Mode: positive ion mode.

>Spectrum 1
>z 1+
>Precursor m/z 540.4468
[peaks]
89.0597	100.0
133.0858	50.0
71.0857	27.7 C5H11+
57.0703	27.6 C4H9+
85.1013	13.5 C6H13+
177.1119	11.2
73.0650	9.1 C4H9O+
327.2004	8.0 C14H31O8+
59.0495	5.6 C3H7O+
83.0857	4.6 C6H11+
69.0701	4.4 C5H9+
107.0708	4.2 C4H11O3+
103.0750	4.2 C5H11O2+
523.4106	3.8
239.1483	3.5
97.1012	3.3
99.1167	3.2
165.0404	3.1
-> C28H62NO8+; most likely C28H58O8 as [M+NH4]+. No structure assigned. (p = 0.98). RT 384 s.
Ranked candidates for C28H58O8 [M+NH4]+: CCCCCCCCCCCCCCOCCOCCOCCOCCOCCOCCOCCO, p=0.48 | something else, p=0.52

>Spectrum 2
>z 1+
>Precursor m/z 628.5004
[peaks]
89.0597	100.0 C4H9O2+
133.0858	61.4 C6H13O3+
71.0858	42.3 C5H11+
57.0704	35.4 C4H9+
85.1013	32.8 C6H13+
103.0753	21.6
177.1121	14.5 C8H17O4+
59.0496	13.8
73.0649	8.6 C4H9O+
87.0440	8.3 C4H7O2+
117.0907	7.9 C6H13O2+
147.1016	7.2
131.0701	5.2 C6H11O3+
99.1165	4.9 C7H15+
107.0698	4.3 C4H11O3+
455.2064	4.1
462.8945	4.1
461.1792	4.0
-> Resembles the [M+NH4]+ spectrum of Polidocanol (CCCCCCCCCCCCOCCOCCOCCOCCOCCOCCOCCOCCOCCO, m/z 600.4681); the precursor differs by +C2H4. That gives C32H66O10 ([M+NH4]+). Probably C2H4 more (chain two carbons longer, or two methyls); the site is not known. The scaffold is a hypothesis. RT 372 s.

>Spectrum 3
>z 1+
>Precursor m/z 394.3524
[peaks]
89.0597	100.0
195.1225	57.7 C8H19O5+
133.0858	42.5
71.0858	30.5 C5H11+
57.0703	30.3 C4H9+
377.3253	23.4 C21H45O5+ loss of NH3
85.1012	22.1 C6H13+
177.1121	10.3
107.0702	8.8 C4H11O3+
151.0964	8.6 C6H15O4+
97.1011	2.9
99.1167	2.7
83.0856	2.3
103.0752	2.0
111.1166	1.8
113.1322	1.7
127.1482	1.7
394.3507	1.6 C21H48NO5+ (precursor)
-> C21H48NO5+; most likely C21H44O5 as [M+NH4]+. No structure assigned. (p = 0.99). RT 366 s.
Ranked candidates for C21H44O5 [M+NH4]+: 2-[2-[2-(2-tridecoxyethoxy)ethoxy]ethoxy]ethanol, CCCCCCCCCCCCCOCCOCCOCCOCCO, p=0.30 | 2-[2-[2-[2-(11-methyldodecoxy)ethoxy]ethoxy]ethoxy]ethanol, CC(C)CCCCCCCCCCOCCOCCOCCOCCO, p=0.05 | something else, p=0.65

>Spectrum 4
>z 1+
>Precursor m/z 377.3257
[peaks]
89.0597	100.0
133.0858	46.0
195.1227	43.9 C8H19O5+
57.0703	35.2 C4H9+
71.0858	33.1 C5H11+
85.1012	25.1 C6H13+
107.0703	8.6 C4H11O3+
151.0963	8.5 C6H15O4+
177.1121	7.3
377.3243	3.5 C21H45O5+ (precursor)
69.0703	2.0
113.1324	1.5
73.0650	1.3
99.1166	1.1
83.0856	1.1
-> Composition C21H45O5+; not identified further. (p = 1.00). RT 364 s.

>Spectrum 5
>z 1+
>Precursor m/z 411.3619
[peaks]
411.3627	100.0 C29H47O+ (precursor)
81.0700	30.5 C6H9+
393.3543	19.8
95.0854	16.3 C7H11+
159.1168	11.6 C12H15+
157.1014	10.8 C12H13+
271.2053	9.9 C19H27O+
109.1016	9.9 C8H13+
71.0859	9.1 C5H11+
69.0702	9.1 C5H9+
145.1012	8.3 C11H13+
270.1985	8.1 C19H26O+•
83.0858	7.0 C6H11+
135.1166	6.6 C10H15+
211.1466	6.6
57.0704	6.3 C4H9+
105.0702	6.1 C8H9+
253.1953	6.1 C19H25+
-> Composition C29H47O+; not identified further. (p = 1.00). RT 376 s.

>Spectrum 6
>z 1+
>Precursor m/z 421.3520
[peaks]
89.0597	100.0
133.0859	49.8
71.0858	32.2 C5H11+
57.0704	31.6 C4H9+
85.1013	20.7 C6H13+
239.1490	13.2 C10H23O6+
177.1119	7.9
151.0961	3.9 C6H15O4+
99.1168	3.6 C7H15+
107.0701	3.6
195.1228	3.3 C8H19O5+
69.0702	3.2 C5H9+
73.0650	2.7 C4H9O+
421.3476	2.6 C23H49O6+ (precursor)
87.0441	2.4 C4H7O2+
83.0856	2.4 C6H11+
127.1477	2.2 C9H19+
97.1011	2.0 C7H13+
-> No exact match. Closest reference: Laureth-5, CCCCCCCCCCCCOCCOCCOCCOCCOCCO ([M+H]+ 407.3367), shifted by +14.0157 (+CH2). Ion C23H49O6+, neutral C23H48O6. Most simply one more CH2 (methylated form or homolog), position undetermined. RT 365 s.

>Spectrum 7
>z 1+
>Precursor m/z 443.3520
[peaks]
443.3515	100.0 C29H47O3+ (precursor)
425.3420	22.0 C29H45O2+ loss of H2O
407.3312	18.6 C29H43O+ loss of 2 H2O
81.0701	12.7 C6H9+
95.0854	12.6 C7H11+
173.0963	12.2 C12H13O+
109.1010	11.5 C8H13+
191.1065	8.6 C12H15O2+
69.0702	8.6 C5H9+
57.0704	7.8 C4H9+
133.1013	7.7 C10H13+
83.0857	7.5 C6H11+
267.1746	7.2
71.0859	6.8 C5H11+
85.1012	6.8 C6H13+
123.1170	6.7 C9H15+
121.1012	6.7 C9H13+
285.1837	6.5
-> C29H47O3+; most likely C29H46O3 as [M+H]+. No structure assigned. (p = 0.84). RT 374 s.
Ranked candidates for C29H46O3 [M+H]+: 5alpha,8alpha-epidioxysterol, CC(C)C(C)C1CC1C(C)C1CCC2C1(C)CCC1C23C=CC2(CC(O)CCC12C)OO3, p=0.16 | 7-dehydroporiferasterol peroxide, CCC(C=CC(C)C1CCC2C1(C)CCC1C23C=CC2(CC(O)CCC12C)OO3)C(C)C, p=0.09 | CCC(CC(O)C(C)C1CCC2C3CCC4=CC(=O)CC(O)C4(C)C3=CCC21C)C(C)C, p=0.03 | something else, p=0.72

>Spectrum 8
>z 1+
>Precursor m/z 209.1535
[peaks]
123.0804	100.0 C8H11O+ loss of C5H10O
151.1117	97.9 C10H15O+ loss of C3H6O
209.1536	78.9 C13H21O2+ (precursor)
71.0494	41.6 C4H7O+
133.1012	34.4 C10H13+ loss of C3H8O2
99.0440	30.3 C5H7O2+
191.1427	27.0 C13H19O+ loss of H2O
149.1323	25.5 C11H17+ loss of C2H4O2
173.1325	25.1 C13H17+ loss of 2 H2O
109.1011	24.2 C8H13+
93.0699	21.2 C7H9+
121.1009	19.9 C9H13+ loss of C4H8O2
95.0854	19.3 C7H11+
99.0803	17.8 C6H11O+
107.0854	17.7 C8H11+
117.9594	14.7
81.0701	13.1 C6H9+
167.1430	12.7 C11H19O+ loss of C2H2O
-> Composition C13H21O2+; not identified further. (p = 1.00). RT 405 s.

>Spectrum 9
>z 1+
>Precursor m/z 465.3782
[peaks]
89.0597	100.0
133.0858	53.4
71.0859	51.5 C5H11+
57.0703	49.6 C4H9+
85.1011	42.0 C6H13+
177.1114	9.9
283.1747	8.3 C12H27O7+
69.0702	8.3 C5H9+
95.0850	7.3 C7H11+
446.4394	6.9
255.9390	6.0
130.0172	6.0
107.0705	5.8 C4H11O3+
80.9572	5.6
85.0744	5.6
-> C25H53O7+; most likely C25H52O7 as [M+H]+. No structure assigned. (p = 0.96). RT 366 s.
Ranked candidates for C25H52O7 [M+H]+: CCCCCCCCCCCCCOCCOCCOCCOCCOCCOCCO, p=0.30 | CC(C)CCCCCCCCCCOCCOCCOCCOCCOCCOCCO, p=0.12 | something else, p=0.58

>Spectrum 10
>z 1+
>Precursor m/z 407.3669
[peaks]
407.3679	100.0 C30H47+ (precursor)
109.1011	37.0 C8H13+
95.0856	33.5 C7H11+
121.1012	23.8 C9H13+
123.1167	21.8 C9H15+
107.0857	19.6 C8H11+
149.1321	19.5 C11H17+
81.0700	19.3 C6H9+
203.1793	16.7 C15H23+
201.1638	16.5 C15H21+
135.1165	15.1 C10H15+
137.1327	14.0 C10H17+
243.2106	12.9 C18H27+
191.1794	12.5 C14H23+
133.1008	12.4 C10H13+
189.1634	12.0 C14H21+
269.2256	12.0 C20H29+
161.1325	11.9 C12H17+
-> Composition C30H47+; not identified further. (p = 0.97). RT 432 s.

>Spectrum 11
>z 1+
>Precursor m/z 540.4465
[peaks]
89.0597	100.0
133.0859	67.1
71.0858	37.8 C5H11+
57.0704	35.9 C4H9+
85.1013	29.5 C6H13+
177.1121	19.1
327.2012	13.6 C14H31O8+
59.0496	8.8 C3H7O+
523.4203	7.2 C28H59O8+ loss of NH3
117.0910	6.5 C6H13O2+
99.1169	4.8 C7H15+
87.0441	4.1 C4H7O2+
73.0651	4.0
69.0702	3.3
329.3056	3.1
97.1009	2.9
221.1385	2.9
83.0858	2.8
-> C28H62NO8+; most likely C28H58O8 as [M+NH4]+. No structure assigned. Class: Organooxygen compounds. (p = 0.98). RT 368 s.
Ranked candidates for C28H58O8 [M+NH4]+: CCCCCCCCCCCCCCOCCOCCOCCOCCOCCOCCOCCO, p=0.48 | something else, p=0.52

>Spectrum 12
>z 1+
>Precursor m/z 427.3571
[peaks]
427.3595	100.0 C29H47O2+ (precursor)
95.0855	50.5 C7H11+
109.1013	49.4 C8H13+
191.1062	44.0 C12H15O2+
81.0701	27.4 C6H9+
69.0702	27.1 C5H9+
121.1010	26.5 C9H13+
137.1324	24.0 C10H17+
123.1167	23.8 C9H15+
107.0855	21.0 C8H11+
409.3463	20.0 C29H45O+ loss of H2O
173.0960	19.3 C12H13O+
287.1990	19.2
145.1010	18.4 C11H13+
159.1170	17.6 C12H15+
83.0857	17.1 C6H11+
135.1174	16.5 C10H15+
147.1164	16.3 C11H15+
-> Composition C29H47O2+; not identified further. Class: Steroids and steroid derivatives. (p = 0.98). RT 409 s.

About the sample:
Organism or sample type: Homo sapiens
Mass spectrometer: Q Exactive
Sample: treatment: bacteriophage therapy with antibiotics; material: nasal cavity swab; clinical group: Staphylococcus aureus device infection; method: C18 reverse phase, positive ESI, Q Exactive; time: day 34; extract: ethanol-water (1:1)
Title: Bacteriophage
